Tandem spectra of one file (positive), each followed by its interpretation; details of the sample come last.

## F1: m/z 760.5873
184.0734	100	C5H15NO4P+
217.0693	12
239.1253	16
407.1587	12
410.9821	12
425.9371	12
516.9907	12
565.3898	16
572.6968	12
574.1581	13
Call: Fragments are those of a phosphatidylcholine. Mass fits PC 34:1, C42H82NO8P, as [M+H]+. Only the total of carbons and double bonds is known. It comes off at 263 s.

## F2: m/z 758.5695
115.0844	10
139.9876	14
184.0722	100	C5H15NO4P+
185.0775	22
201.0379	11
353.2887	12
363.0356	9
392.2644	13
504.2479	10
674.9127	13
Call: PC 34:2, C42H80NO8P, [M+H]+; phosphatidylcholine by its class-specific fragments. Only the total of carbons and double bonds is known. It comes off at 270 s.

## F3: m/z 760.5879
184.0747	100	C12H10NO+
185.0795	14
185.1099	16
362.1535	11
394.9459	13
435.2260	12
509.0261	11
526.9222	12
641.7988	12
684.6713	11
Call: phosphatidylcholine; PC 34:1; C42H82NO8P; [M+H]+. It comes off at 294 s.

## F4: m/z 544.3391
104.1067	16	C5H14NO+
119.0854	23	C9H11+
120.0885	19
131.1207	11
184.0718	100	C9H12O4+•
207.9995	12	C5H7NO6P+
291.2291	11
338.2823	12	C17H41NO3P+
351.1517	11
437.1948	39
Call: [M+H]+ of LPC 20:4, C28H50NO7P (rule-based lipid annotation). It comes off at 335 s.

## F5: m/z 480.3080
121.0994	23
135.1178	14
169.1019	13	C13H13+
231.2153	16
247.2415	13	C18H31+
265.2863	15
310.3023	14
339.2891	100	C21H39O3+ (loss of C2H8NO4P)
340.2921	41
411.2442	14
Call: LPE 18:1, C23H46NO7P, [M+H]+; lysophosphatidylethanolamine by its class-specific fragments. It comes off at 365 s.

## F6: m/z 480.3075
121.1041	12
123.1160	15	C9H15+
135.1151	22
289.2809	12
308.2946	21	C20H38NO+ (loss of C3H9O6P)
310.1666	11
325.1731	11
337.2683	12
339.2872	100	C21H39O3+ (loss of C2H8NO4P)
340.2896	28
Call: LPE 18:1, C23H46NO7P, [M+H]+; lysophosphatidylethanolamine by its class-specific fragments. It comes off at 367 s.

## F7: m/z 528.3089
131.0948	16
150.1005	18
171.1181	29
174.0212	16
301.1389	17	C11H26O7P+
339.2876	24	C21H39O3+ (loss of C6H8NO4P)
340.2941	100
341.2981	41
387.2926	73
388.2931	46
Call: lysophosphatidylethanolamine; LPE 22:5; C27H46NO7P; [M+H]+. The chain is known only by its carbons and double bonds. It comes off at 375 s.

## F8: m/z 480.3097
95.0862	7	C7H11+
98.9839	9	H4O4P+
155.0102	7	C3H8O5P+
267.2710	6
285.2770	7	C18H37O2+ (loss of C5H10NO5P)
308.2930	11	C20H38NO+ (loss of C3H9O6P)
339.2910	100	C21H39O3+ (loss of C2H8NO4P)
340.2915	33
341.3053	28	C21H41O3+ (loss of C2H6NO4P)
342.3110	9
Call: [M+H]+ of LPE 18:1, C23H46NO7P (rule-based lipid annotation). It comes off at 381 s.

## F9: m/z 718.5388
184.0735	56	C5H15NO4P+
185.0731	27
345.2644	17	C19H37O5+
374.2992	18
419.1873	20
539.3047	14
575.5005	19	C37H67O4+ (loss of C2H10NO4P)
576.5252	16
577.5170	100	C37H69O4+ (loss of C2H8NO4P)
578.5193	28
Call: The ion is C39H77NO8P+. Likely class: Glycerophospholipids. It comes off at 407 s.

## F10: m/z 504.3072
120.9664	24
145.9976	12	C2H6NNaO3P+
195.0041	18
341.3047	51	C21H41O3+ (loss of C2H7NNaO4P)
342.3060	10
381.3000	14
443.2498	20
461.2643	100	C21H43NaO7P+ (loss of C2H5N)
462.2685	22
463.2699	13
Call: [M+Na]+ of C23H48NO7P. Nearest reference: LPE 18:0; the fit is partial. The spectrum gives chain length, not branching or attachment site. Belongs to lysophosphatidylethanolamine. It comes off at 409 s.

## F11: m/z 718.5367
104.1054	25
177.1093	14
184.0722	100	C5H15NO4P+
308.2979	18
339.2841	14
575.5067	20
576.5210	15
577.5167	92	C37H69O4+ (loss of C2H8NO4P)
578.5212	37
579.5297	18
Call: The ion is C39H77NO8P+. Likely class: Glycerophospholipids. It comes off at 414 s.

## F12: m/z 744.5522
125.0001	12	C2H6O4P+
138.0563	10
184.0727	100	C5H15NO4P+
185.0737	11
265.2503	11
601.5172	15	C39H69O4+ (loss of C2H10NO4P)
603.5330	53	C39H71O4+ (loss of C2H8NO4P)
604.5355	11
605.5467	22	C39H73O4+ (loss of C2H6NO4P)
606.5529	9
Call: The ion is C41H79NO8P+. Likely class: Glycerophospholipids. It comes off at 465 s.

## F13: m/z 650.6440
252.2723	22
264.2703	100
265.2714	22
282.2800	39	C18H36NO+
292.2956	23
368.3912	19
410.4649	27
647.4533	19
647.4909	34
648.4840	29
Call: Cer 18:1;O2/24:0, C42H83NO3, [M+H]+; ceramide by its class-specific fragments. Double-bond positions are not determined. It comes off at 578 s.

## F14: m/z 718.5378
184.0744	25	C12H10NO+
239.2352	16	C16H31O+
264.2679	30	C18H34N+
282.2777	13	C18H36NO+
308.2957	15	C20H38NO+
518.4969	12
575.5012	22	C37H67O4+ (loss of C2H10NO4P)
577.5191	100	C37H69O4+ (loss of C2H8NO4P)
578.5195	33
579.5295	25
Call: The ion is C39H77NO8P+. Likely class: Glycerophospholipids. It comes off at 591 s.

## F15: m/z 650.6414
149.0229	6
252.2706	8
264.2671	100	C18H34N+
265.2700	24
282.2788	32	C18H36NO+
282.3143	8	C19H40N+
283.2793	10
292.2990	9	C20H38N+
522.5603	6	C35H72NO+ (loss of C7H12O2)
632.6344	10	C42H82NO2+ (loss of H2O)
Call: ceramide; Cer 18:1;O2/24:0; C42H83NO3; [M+H]+. It comes off at 621 s.

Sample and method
Source given for the study: Pseudomonas aeruginosa group
MS platform: maXis
Study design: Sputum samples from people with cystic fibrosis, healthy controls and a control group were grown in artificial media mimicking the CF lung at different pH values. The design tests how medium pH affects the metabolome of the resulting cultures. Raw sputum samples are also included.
Material: sputum culture in artificial CF medium
Setting: pH 85
Project: WinCF pH Experiments
Keywords: cystic fibrosis
